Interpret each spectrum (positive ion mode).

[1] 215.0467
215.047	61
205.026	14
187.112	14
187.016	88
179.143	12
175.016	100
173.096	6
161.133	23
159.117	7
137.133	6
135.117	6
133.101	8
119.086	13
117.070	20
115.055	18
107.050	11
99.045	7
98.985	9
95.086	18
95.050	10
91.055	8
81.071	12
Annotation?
Ion formula C9H12O4P+; adduct and structure open. Retention 427 s.
Peak formulas, by exact mass: m/z 81.071 C6H9+ (C3H3O4P lost) | m/z 91.055 C7H7+ (C2H5O4P lost) | m/z 95.050 C6H7O+ (C3H5O3P lost) | m/z 95.086 C7H11+ (C2HO4P lost) | m/z 98.985 H4O4P+ (C9H8 lost) | m/z 107.050 C7H7O+ (C2H5O3P lost) | m/z 115.055 C9H7+ (H5O4P lost) | m/z 117.070 C9H9+ (H3PO4 lost) | m/z 119.086 C9H11+ (HO4P lost) | m/z 175.016 C6H8O4P+ (C3H4 lost) | m/z 187.016 C7H8O4P+ (C2H4 lost) | m/z 215.047 precursor

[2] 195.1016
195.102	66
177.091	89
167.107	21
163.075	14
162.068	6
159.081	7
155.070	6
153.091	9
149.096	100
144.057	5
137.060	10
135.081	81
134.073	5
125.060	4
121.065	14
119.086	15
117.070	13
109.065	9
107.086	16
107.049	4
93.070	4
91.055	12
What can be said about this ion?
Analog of Terrecyclic Acid (C=C1C(=O)CC2C3CCC(C(=O)O)C12CC3(C)C); mass difference -54.0470, -C4H6. Likely C11H14O3, observed as [M+H]+. Treat the relationship as a lead only. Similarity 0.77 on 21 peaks. Retention 473 s.
Peak formulas, by exact mass: m/z 91.055 C7H7+ (C4H8O3 lost) | m/z 93.070 C7H9+ (C4H6O3 lost) | m/z 107.049 C7H7O+ (C4H8O2 lost) | m/z 107.086 C8H11+ (C3H4O3 lost) | m/z 109.065 C7H9O+ (C4H6O2 lost) | m/z 117.070 C9H9+ (C2H6O3 lost) | m/z 119.086 C9H11+ (C2H4O3 lost) | m/z 121.065 C8H9O+ (C3H6O2 lost) | m/z 135.081 C9H11O+ (C2H4O2 lost) | m/z 149.096 C10H13O+ (CH2O2 lost) | m/z 153.091 C9H13O2+ (C2H2O lost) | m/z 159.081 C11H11O+ (2 H2O lost) | m/z 167.107 C10H15O2+ (CO lost) | m/z 177.091 C11H13O2+ (H2O lost) | m/z 195.102 precursor

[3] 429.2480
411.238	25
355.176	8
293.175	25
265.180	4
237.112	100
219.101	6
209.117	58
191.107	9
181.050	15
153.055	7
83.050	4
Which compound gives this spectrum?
Ion C22H37O8+, likely [M+H]+ of C22H36O8; structure open. Retention 492 s.
Peak formulas, by exact mass: m/z 153.055 C8H9O3+ | m/z 181.050 C9H9O4+ | m/z 191.107 C12H15O2+ | m/z 209.117 C12H17O3+ | m/z 219.101 C13H15O3+ | m/z 237.112 C13H17O4+ (C9H20O4 lost) | m/z 293.175 C17H25O4+ (C5H12O4 lost) | m/z 355.176 C18H27O7+ (C4H10O lost) | m/z 411.238 C22H35O7+ (H2O lost)

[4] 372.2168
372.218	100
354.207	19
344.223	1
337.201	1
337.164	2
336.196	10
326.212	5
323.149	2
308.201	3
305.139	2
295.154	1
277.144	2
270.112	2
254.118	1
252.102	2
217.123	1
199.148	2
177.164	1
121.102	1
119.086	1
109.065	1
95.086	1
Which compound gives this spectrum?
Ion formula C22H30NO4+; adduct and structure open. Retention 493 s.
Peak formulas, by exact mass: m/z 95.086 C7H11+ | m/z 109.065 C7H9O+ | m/z 119.086 C9H11+ | m/z 121.102 C9H13+ | m/z 177.164 C13H21+ (C9H9NO4 lost) | m/z 199.148 C15H19+ (C7H11NO4 lost) | m/z 217.123 C14H17O2+ (C8H13NO2 lost) | m/z 254.118 C16H16NO2+ (C6H14O2 lost) | m/z 270.112 C16H16NO3+ (C6H14O lost) | m/z 277.144 C16H21O4+ (C6H9N lost) | m/z 308.201 C21H26NO+ (CH2O2 + H2O lost) | m/z 326.212 C21H28NO2+ (CH2O2 lost) | m/z 336.196 C22H26NO2+ (2 H2O lost) | m/z 344.223 C21H30NO3+ (CO lost) | m/z 354.207 C22H28NO3+ (H2O lost) | m/z 372.218 precursor

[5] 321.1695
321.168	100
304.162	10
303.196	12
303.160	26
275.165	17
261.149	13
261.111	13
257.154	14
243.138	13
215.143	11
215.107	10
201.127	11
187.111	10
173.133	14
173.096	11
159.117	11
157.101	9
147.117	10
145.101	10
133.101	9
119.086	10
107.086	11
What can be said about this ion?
No confident match or formula. Retention 501 s.

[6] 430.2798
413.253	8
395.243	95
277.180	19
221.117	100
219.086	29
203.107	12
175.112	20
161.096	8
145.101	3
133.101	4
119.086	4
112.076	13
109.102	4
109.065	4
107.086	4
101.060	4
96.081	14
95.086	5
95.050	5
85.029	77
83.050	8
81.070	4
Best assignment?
Ion formula C22H40NO7+; adduct and structure open. Retention 525 s.
Peak formulas, by exact mass: m/z 83.050 C5H7O+ | m/z 85.029 C4H5O2+ | m/z 95.050 C6H7O+ | m/z 95.086 C7H11+ | m/z 101.060 C5H9O2+ | m/z 107.086 C8H11+ | m/z 109.065 C7H9O+ | m/z 133.101 C10H13+ | m/z 161.096 C11H13O+ | m/z 175.112 C12H15O+ | m/z 203.107 C13H15O2+ | m/z 219.086 C9H15O6+ | m/z 221.117 C13H17O3+ | m/z 395.243 C22H35O6+ (H2O + NH3 lost)

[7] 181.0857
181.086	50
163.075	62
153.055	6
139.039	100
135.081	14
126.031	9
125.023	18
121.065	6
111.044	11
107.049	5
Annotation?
Ion formula C10H13O3+; adduct and structure open. Retention 533 s.
Peak formulas, by exact mass: m/z 107.049 C7H7O+ (C3H6O2 lost) | m/z 111.044 C6H7O2+ (C4H6O lost) | m/z 121.065 C8H9O+ (C2H4O2 lost) | m/z 125.023 C6H5O3+ (C4H8 lost) | m/z 135.081 C9H11O+ (CH2O2 lost) | m/z 139.039 C7H7O3+ (C3H6 lost) | m/z 153.055 C8H9O3+ (C2H4 lost) | m/z 163.075 C10H11O2+ (H2O lost) | m/z 181.086 precursor

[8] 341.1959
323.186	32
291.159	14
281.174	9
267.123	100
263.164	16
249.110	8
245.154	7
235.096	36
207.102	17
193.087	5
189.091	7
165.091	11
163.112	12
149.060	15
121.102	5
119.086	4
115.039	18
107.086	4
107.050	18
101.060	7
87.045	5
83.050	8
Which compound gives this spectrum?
Ion C18H29O6+, likely [M+H]+ of C18H28O6; structure open. Retention 560 s.
Peak formulas, by exact mass: m/z 83.050 C5H7O+ | m/z 87.045 C4H7O2+ | m/z 101.060 C5H9O2+ | m/z 107.050 C7H7O+ | m/z 107.086 C8H11+ | m/z 115.039 C5H7O3+ | m/z 119.086 C9H11+ | m/z 121.102 C9H13+ | m/z 149.060 C9H9O2+ (C9H20O4 lost) | m/z 163.112 C11H15O+ (C7H14O5 lost) | m/z 165.091 C10H13O2+ (C8H16O4 lost) | m/z 193.087 C11H13O3+ (C7H16O3 lost) | m/z 207.102 C12H15O3+ (C6H14O3 lost) | m/z 245.154 C16H21O2+ (C2H8O4 lost) | m/z 263.164 C16H23O3+ (C2H6O3 lost) | m/z 267.123 C14H19O5+ (C4H10O lost) | m/z 291.159 C17H23O4+ (CH6O2 lost) | m/z 323.186 C18H27O5+ (H2O lost)

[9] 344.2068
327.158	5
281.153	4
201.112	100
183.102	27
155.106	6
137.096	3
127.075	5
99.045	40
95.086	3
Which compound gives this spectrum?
Ion formula C17H30NO6+; adduct and structure open. Retention 564 s.
Peak formulas, by exact mass: m/z 99.045 C5H7O2+ | m/z 127.075 C7H11O2+ | m/z 155.106 C9H15O2+ (C8H15NO4 lost) | m/z 183.102 C10H15O3+ (C7H15NO3 lost) | m/z 201.112 C10H17O4+ (C7H13NO2 lost)

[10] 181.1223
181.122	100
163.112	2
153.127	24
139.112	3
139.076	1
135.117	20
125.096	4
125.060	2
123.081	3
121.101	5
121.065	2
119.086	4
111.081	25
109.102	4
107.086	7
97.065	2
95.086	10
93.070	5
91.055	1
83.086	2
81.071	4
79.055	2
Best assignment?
Ion formula C11H17O2+; adduct and structure open. Retention 564 s.
Peak formulas, by exact mass: m/z 79.055 C6H7+ (C5H10O2 lost) | m/z 81.071 C6H9+ (C5H8O2 lost) | m/z 83.086 C6H11+ (C5H6O2 lost) | m/z 91.055 C7H7+ (C4H10O2 lost) | m/z 93.070 C7H9+ (C4H8O2 lost) | m/z 95.086 C7H11+ (C4H6O2 lost) | m/z 97.065 C6H9O+ (C5H8O lost) | m/z 107.086 C8H11+ (C3H6O2 lost) | m/z 109.102 C8H13+ (C3H4O2 lost) | m/z 111.081 C7H11O+ (C4H6O lost) | m/z 119.086 C9H11+ (C2H6O2 lost) | m/z 121.065 C8H9O+ (C3H8O lost) | m/z 121.101 C9H13+ (C2H4O2 lost) | m/z 123.081 C8H11O+ (C3H6O lost) | m/z 125.060 C7H9O2+ (C4H8 lost) | m/z 125.096 C8H13O+ (C3H4O lost) | m/z 135.117 C10H15+ (CH2O2 lost) | m/z 139.076 C8H11O2+ (C3H6 lost) | m/z 139.112 C9H15O+ (C2H2O lost) | m/z 153.127 C10H17O+ (CO lost) | m/z 163.112 C11H15O+ (H2O lost) | m/z 181.122 precursor

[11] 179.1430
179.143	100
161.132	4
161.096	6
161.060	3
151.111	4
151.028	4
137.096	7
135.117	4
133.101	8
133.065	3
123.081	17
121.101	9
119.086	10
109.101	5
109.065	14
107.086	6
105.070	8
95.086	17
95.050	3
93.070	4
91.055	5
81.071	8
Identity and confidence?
Ion formula C12H19O+; adduct and structure open. Retention 567 s.
Peak formulas, by exact mass: m/z 81.071 C6H9+ (C6H10O lost) | m/z 91.055 C7H7+ (C5H12O lost) | m/z 93.070 C7H9+ (C5H10O lost) | m/z 95.050 C6H7O+ (C6H12 lost) | m/z 95.086 C7H11+ (C5H8O lost) | m/z 105.070 C8H9+ (C4H10O lost) | m/z 107.086 C8H11+ (C4H8O lost) | m/z 109.065 C7H9O+ (C5H10 lost) | m/z 109.101 C8H13+ (C4H6O lost) | m/z 119.086 C9H11+ (C3H8O lost) | m/z 121.101 C9H13+ (C3H6O lost) | m/z 123.081 C8H11O+ (C4H8 lost) | m/z 133.101 C10H13+ (C2H6O lost) | m/z 135.117 C10H15+ (C2H4O lost) | m/z 137.096 C9H13O+ (C3H6 lost) | m/z 151.111 C10H15O+ (C2H4 lost) | m/z 161.132 C12H17+ (H2O lost) | m/z 179.143 precursor

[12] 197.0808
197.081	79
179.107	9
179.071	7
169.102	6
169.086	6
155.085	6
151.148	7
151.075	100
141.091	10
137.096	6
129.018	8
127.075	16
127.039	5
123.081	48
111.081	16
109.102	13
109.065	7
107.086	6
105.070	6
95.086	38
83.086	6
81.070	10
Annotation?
Ion C10H13O4+, likely [M+H]+ of C10H12O4; structure open. Retention 580 s.
Peak formulas, by exact mass: m/z 81.070 C6H9+ (C4H4O4 lost) | m/z 83.086 C6H11+ (C4H2O4 lost) | m/z 95.086 C7H11+ (C3H2O4 lost) | m/z 105.070 C8H9+ (C2H4O4 lost) | m/z 107.086 C8H11+ (C2H2O4 lost) | m/z 109.065 C7H9O+ (C3H4O3 lost) | m/z 109.102 C8H13+ (C2O4 lost) | m/z 111.081 C7H11O+ (C3H2O3 lost) | m/z 123.081 C8H11O+ (C2H2O3 lost) | m/z 127.039 C6H7O3+ (C4H6O lost) | m/z 127.075 C7H11O2+ (C3H2O2 lost) | m/z 129.018 C5H5O4+ (C5H8 lost) | m/z 141.091 C8H13O2+ (C2O2 lost) | m/z 151.075 C9H11O2+ (CH2O2 lost) | m/z 169.086 C9H13O3+ (CO lost) | m/z 179.071 C10H11O3+ (H2O lost) | m/z 197.081 precursor

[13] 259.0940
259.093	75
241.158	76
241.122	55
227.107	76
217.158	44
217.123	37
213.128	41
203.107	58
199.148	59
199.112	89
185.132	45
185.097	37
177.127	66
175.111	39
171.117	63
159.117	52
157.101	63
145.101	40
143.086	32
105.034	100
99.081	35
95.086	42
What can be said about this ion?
Ion C13H16NaO4+, likely [M+Na]+ of C13H16O4; structure open. Another ion of the same compound would help confirm this. Retention 585 s.
Peak formulas, by exact mass: m/z 95.086 C7H11+ (C6H5NaO4 lost) | m/z 99.081 C6H11O+ (C7H5NaO3 lost) | m/z 105.034 C7H5O+ (C6H11NaO3 lost) | m/z 143.086 C11H11+ (C2H5NaO4 lost) | m/z 145.101 C11H13+ (C2H3NaO4 lost) | m/z 157.101 C12H13+ (CH3NaO4 lost) | m/z 175.111 C12H15O+ (CHNaO3 lost) | m/z 185.097 C13H13O+ (H3NaO3 lost) | m/z 259.093 precursor

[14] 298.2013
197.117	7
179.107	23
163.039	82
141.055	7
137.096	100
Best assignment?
Ion C16H28NO4+, likely [M+NH4]+ of C16H24O4; structure open. Retention 586 s.
Peak formulas, by exact mass: m/z 137.096 C9H13O+ (C7H15NO3 lost) | m/z 141.055 C7H9O3+ (C9H19NO lost) | m/z 163.039 C9H7O3+ (C7H21NO lost) | m/z 179.107 C11H15O2+ (C5H13NO2 lost) | m/z 197.117 C11H17O3+ (C5H11NO lost)

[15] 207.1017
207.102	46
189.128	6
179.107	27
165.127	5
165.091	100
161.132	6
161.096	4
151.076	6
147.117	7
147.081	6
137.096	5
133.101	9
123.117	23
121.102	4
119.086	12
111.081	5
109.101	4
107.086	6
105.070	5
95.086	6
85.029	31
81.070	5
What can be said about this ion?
Ion formula C12H15O3+; adduct and structure open. Retention 589 s.
Peak formulas, by exact mass: m/z 81.070 C6H9+ (C6H6O3 lost) | m/z 85.029 C4H5O2+ (C8H10O lost) | m/z 95.086 C7H11+ (C5H4O3 lost) | m/z 105.070 C8H9+ (C4H6O3 lost) | m/z 107.086 C8H11+ (C4H4O3 lost) | m/z 109.101 C8H13+ (C4H2O3 lost) | m/z 111.081 C7H11O+ (C5H4O2 lost) | m/z 119.086 C9H11+ (C3H4O3 lost) | m/z 121.102 C9H13+ (C3H2O3 lost) | m/z 123.117 C9H15+ (C3O3 lost) | m/z 133.101 C10H13+ (C2H2O3 lost) | m/z 137.096 C9H13O+ (C3H2O2 lost) | m/z 147.081 C10H11O+ (C2H4O2 lost) | m/z 151.076 C9H11O2+ (C3H4O lost) | m/z 161.096 C11H13O+ (CH2O2 lost) | m/z 165.091 C10H13O2+ (C2H2O lost) | m/z 179.107 C11H15O2+ (CO lost) | m/z 207.102 precursor

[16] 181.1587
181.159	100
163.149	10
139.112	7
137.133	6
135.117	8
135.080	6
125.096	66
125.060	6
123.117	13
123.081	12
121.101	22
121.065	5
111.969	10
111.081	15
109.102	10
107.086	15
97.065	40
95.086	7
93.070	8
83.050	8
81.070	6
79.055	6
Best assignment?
Ion formula C12H21O+; adduct and structure open. Retention 590 s.
Peak formulas, by exact mass: m/z 79.055 C6H7+ (C6H14O lost) | m/z 81.070 C6H9+ (C6H12O lost) | m/z 83.050 C5H7O+ (C7H14 lost) | m/z 93.070 C7H9+ (C5H12O lost) | m/z 95.086 C7H11+ (C5H10O lost) | m/z 97.065 C6H9O+ (C6H12 lost) | m/z 107.086 C8H11+ (C4H10O lost) | m/z 109.102 C8H13+ (C4H8O lost) | m/z 111.081 C7H11O+ (C5H10 lost) | m/z 121.101 C9H13+ (C3H8O lost) | m/z 123.081 C8H11O+ (C4H10 lost) | m/z 123.117 C9H15+ (C3H6O lost) | m/z 125.096 C8H13O+ (C4H8 lost) | m/z 135.117 C10H15+ (C2H6O lost) | m/z 137.133 C10H17+ (C2H4O lost) | m/z 139.112 C9H15O+ (C3H6 lost) | m/z 163.149 C12H19+ (H2O lost) | m/z 181.159 precursor

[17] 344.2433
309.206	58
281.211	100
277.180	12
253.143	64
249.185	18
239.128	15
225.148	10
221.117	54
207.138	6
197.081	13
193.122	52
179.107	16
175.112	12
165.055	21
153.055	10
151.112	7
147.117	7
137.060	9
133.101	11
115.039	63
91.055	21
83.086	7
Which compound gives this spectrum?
Ion C18H34NO5+, likely [M+NH4]+ of C18H30O5; structure open. Retention 591 s.
Peak formulas, by exact mass: m/z 83.086 C6H11+ | m/z 91.055 C7H7+ | m/z 115.039 C5H7O3+ | m/z 133.101 C10H13+ | m/z 137.060 C8H9O2+ | m/z 147.117 C11H15+ (C7H19NO5 lost) | m/z 151.112 C10H15O+ (C8H19NO4 lost) | m/z 153.055 C8H9O3+ (C10H25NO2 lost) | m/z 165.055 C9H9O3+ (C9H25NO2 lost) | m/z 175.112 C12H15O+ (C6H19NO4 lost) | m/z 179.107 C11H15O2+ (C7H19NO3 lost) | m/z 225.148 C13H21O3+ (C5H13NO2 lost) | m/z 249.185 C16H25O2+ (C2H9NO3 lost) | m/z 277.180 C17H25O3+ (CH9NO2 lost) | m/z 281.211 C17H29O3+ (CH5NO2 lost) | m/z 309.206 C18H29O4+ (H2O + NH3 lost)

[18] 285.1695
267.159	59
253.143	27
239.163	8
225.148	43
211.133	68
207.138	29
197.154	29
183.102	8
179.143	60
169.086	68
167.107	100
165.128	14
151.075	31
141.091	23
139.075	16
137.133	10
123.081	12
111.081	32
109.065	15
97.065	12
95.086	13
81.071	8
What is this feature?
Ion C15H25O5+, likely [M+H]+ of C15H24O5; structure open. Retention 596 s.
Peak formulas, by exact mass: m/z 81.071 C6H9+ | m/z 95.086 C7H11+ (C8H14O5 lost) | m/z 97.065 C6H9O+ (C9H16O4 lost) | m/z 109.065 C7H9O+ (C8H16O4 lost) | m/z 111.081 C7H11O+ (C8H14O4 lost) | m/z 123.081 C8H11O+ (C7H14O4 lost) | m/z 137.133 C10H17+ (C5H8O5 lost) | m/z 139.075 C8H11O2+ (C7H14O3 lost) | m/z 141.091 C8H13O2+ (C7H12O3 lost) | m/z 151.075 C9H11O2+ (C6H14O3 lost) | m/z 165.128 C11H17O+ (C4H8O4 lost) | m/z 167.107 C10H15O2+ (C5H10O3 lost) | m/z 169.086 C9H13O3+ (C6H12O2 lost) | m/z 179.143 C12H19O+ (C3H6O4 lost) | m/z 183.102 C10H15O3+ (C5H10O2 lost) | m/z 197.154 C12H21O2+ (C3H4O3 lost) | m/z 207.138 C13H19O2+ (C2H6O3 lost) | m/z 211.133 C12H19O3+ (C3H6O2 lost) | m/z 253.143 C14H21O4+ (CH4O lost)

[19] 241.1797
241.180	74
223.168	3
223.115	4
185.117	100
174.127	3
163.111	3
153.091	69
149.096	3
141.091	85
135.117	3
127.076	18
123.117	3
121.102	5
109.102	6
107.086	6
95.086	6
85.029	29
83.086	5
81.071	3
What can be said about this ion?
Ion C14H25O3+, likely [M+H]+ of C14H24O3; structure open. Retention 602 s.
Peak formulas, by exact mass: m/z 83.086 C6H11+ (C8H14O3 lost) | m/z 85.029 C4H5O2+ (C10H20O lost) | m/z 95.086 C7H11+ (C7H14O3 lost) | m/z 107.086 C8H11+ (C6H14O3 lost) | m/z 109.102 C8H13+ (C6H12O3 lost) | m/z 121.102 C9H13+ (C5H12O3 lost) | m/z 127.076 C7H11O2+ (C7H14O lost) | m/z 141.091 C8H13O2+ (C6H12O lost) | m/z 153.091 C9H13O2+ (C5H12O lost) | m/z 185.117 C10H17O3+ (C4H8 lost) | m/z 241.180 precursor

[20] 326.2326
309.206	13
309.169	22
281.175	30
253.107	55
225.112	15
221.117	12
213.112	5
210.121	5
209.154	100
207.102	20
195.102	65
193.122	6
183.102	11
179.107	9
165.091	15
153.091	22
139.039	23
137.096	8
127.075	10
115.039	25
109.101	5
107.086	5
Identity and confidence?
Ion formula C18H32NO4+; adduct and structure open. Retention 614 s.
Peak formulas, by exact mass: m/z 107.086 C8H11+ | m/z 109.101 C8H13+ | m/z 115.039 C5H7O3+ | m/z 127.075 C7H11O2+ (C11H21NO2 lost) | m/z 137.096 C9H13O+ (C9H19NO3 lost) | m/z 139.039 C7H7O3+ (C11H25NO lost) | m/z 153.091 C9H13O2+ (C9H19NO2 lost) | m/z 165.091 C10H13O2+ (C8H19NO2 lost) | m/z 179.107 C11H15O2+ (C7H17NO2 lost) | m/z 183.102 C10H15O3+ (C8H17NO lost) | m/z 193.122 C12H17O2+ (C6H15NO2 lost) | m/z 195.102 C11H15O3+ (C7H17NO lost) | m/z 209.154 C13H21O2+ (C5H11NO2 lost) | m/z 213.112 C11H17O4+ (C7H15N lost) | m/z 225.112 C12H17O4+ (C6H15N lost) | m/z 281.175 C16H25O4+ (C2H7N lost)

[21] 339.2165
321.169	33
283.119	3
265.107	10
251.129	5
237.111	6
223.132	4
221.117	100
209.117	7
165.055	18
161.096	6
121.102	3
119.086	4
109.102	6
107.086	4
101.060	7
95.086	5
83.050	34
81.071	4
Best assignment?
Ion C19H31O5+, likely [M+H]+ of C19H30O5; structure open. Retention 620 s.
Peak formulas, by exact mass: m/z 81.071 C6H9+ | m/z 83.050 C5H7O+ | m/z 95.086 C7H11+ | m/z 101.060 C5H9O2+ | m/z 109.102 C8H13+ | m/z 119.086 C9H11+ | m/z 161.096 C11H13O+ (C8H18O4 lost) | m/z 165.055 C9H9O3+ (C10H22O2 lost) | m/z 221.117 C13H17O3+ (C6H14O2 lost) | m/z 251.129 C14H19O4+ (C5H12O lost)

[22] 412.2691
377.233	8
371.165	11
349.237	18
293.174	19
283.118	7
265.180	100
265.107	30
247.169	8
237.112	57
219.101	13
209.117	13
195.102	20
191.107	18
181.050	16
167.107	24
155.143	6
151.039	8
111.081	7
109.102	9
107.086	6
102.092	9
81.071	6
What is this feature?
Ion C22H38NO6+, likely [M+NH4]+ of C22H34O6; structure open. Retention 625 s.
Peak formulas, by exact mass: m/z 81.071 C6H9+ | m/z 107.086 C8H11+ | m/z 109.102 C8H13+ | m/z 111.081 C7H11O+ | m/z 151.039 C8H7O3+ | m/z 155.143 C10H19O+ | m/z 167.107 C10H15O2+ | m/z 181.050 C9H9O4+ | m/z 191.107 C12H15O2+ | m/z 195.102 C11H15O3+ | m/z 209.117 C12H17O3+ | m/z 219.101 C13H15O3+ (C9H23NO3 lost) | m/z 237.112 C13H17O4+ (C9H21NO2 lost) | m/z 247.169 C16H23O2+ (C6H15NO4 lost) | m/z 265.180 C16H25O3+ (C6H13NO3 lost) | m/z 283.118 C14H19O6+ (C8H19N lost) | m/z 377.233 C22H33O5+ (H2O + NH3 lost)

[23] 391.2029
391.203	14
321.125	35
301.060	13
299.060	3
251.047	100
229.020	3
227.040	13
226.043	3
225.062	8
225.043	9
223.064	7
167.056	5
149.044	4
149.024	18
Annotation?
Ion C22H32O4P+, likely [M+H]+ of C22H31O4P; structure open. Likely class: Organic phosphoric acids and derivatives. Retention 628 s.
Peak formulas, by exact mass: m/z 251.047 C12H12O4P+ (C10H20 lost) | m/z 321.125 C17H22O4P+ (C5H10 lost) | m/z 391.203 precursor

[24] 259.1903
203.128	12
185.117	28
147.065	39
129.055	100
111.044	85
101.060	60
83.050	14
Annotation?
Level 2: dibutyladipate | C14H26O4 | [M+H]+ | CCCCOC(=O)CCCCC(=O)OCCCC. Retention 629 s.
Peak formulas, by exact mass: m/z 83.050 C5H7O+ (C9H20O3 lost) | m/z 101.060 C5H9O2+ (*C(=O)OCCCC) | m/z 111.044 C6H7O2+ (C8H20O2 lost) | m/z 129.055 C6H9O3+ (C8H18O lost) | m/z 147.065 C6H11O4+ (C8H16 lost) | m/z 185.117 C10H17O3+ (*C(=O)CCCCC(=O)OCCCC) | m/z 203.128 C10H19O4+ (*OC(=O)CCCCC(=O)OCCCC)

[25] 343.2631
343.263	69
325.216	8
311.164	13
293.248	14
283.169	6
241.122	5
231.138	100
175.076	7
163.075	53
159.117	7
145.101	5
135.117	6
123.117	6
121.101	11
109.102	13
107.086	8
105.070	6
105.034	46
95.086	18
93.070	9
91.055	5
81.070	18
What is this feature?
Ion formula C23H35O2+; adduct and structure open. Retention 629 s.
Peak formulas, by exact mass: m/z 81.070 C6H9+ | m/z 91.055 C7H7+ | m/z 93.070 C7H9+ | m/z 95.086 C7H11+ | m/z 105.034 C7H5O+ | m/z 105.070 C8H9+ | m/z 107.086 C8H11+ | m/z 109.102 C8H13+ | m/z 121.101 C9H13+ | m/z 123.117 C9H15+ | m/z 135.117 C10H15+ | m/z 145.101 C11H13+ (C12H22O2 lost) | m/z 159.117 C12H15+ (C11H20O2 lost) | m/z 163.075 C10H11O2+ (C13H24 lost) | m/z 175.076 C11H11O2+ (C12H24 lost) | m/z 231.138 C15H19O2+ (C8H16 lost) | m/z 293.248 C19H33O2+ (C4H2 lost) | m/z 343.263 precursor

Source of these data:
Source given for the study: environmental samples
Instrument: Q Exactive
Preparation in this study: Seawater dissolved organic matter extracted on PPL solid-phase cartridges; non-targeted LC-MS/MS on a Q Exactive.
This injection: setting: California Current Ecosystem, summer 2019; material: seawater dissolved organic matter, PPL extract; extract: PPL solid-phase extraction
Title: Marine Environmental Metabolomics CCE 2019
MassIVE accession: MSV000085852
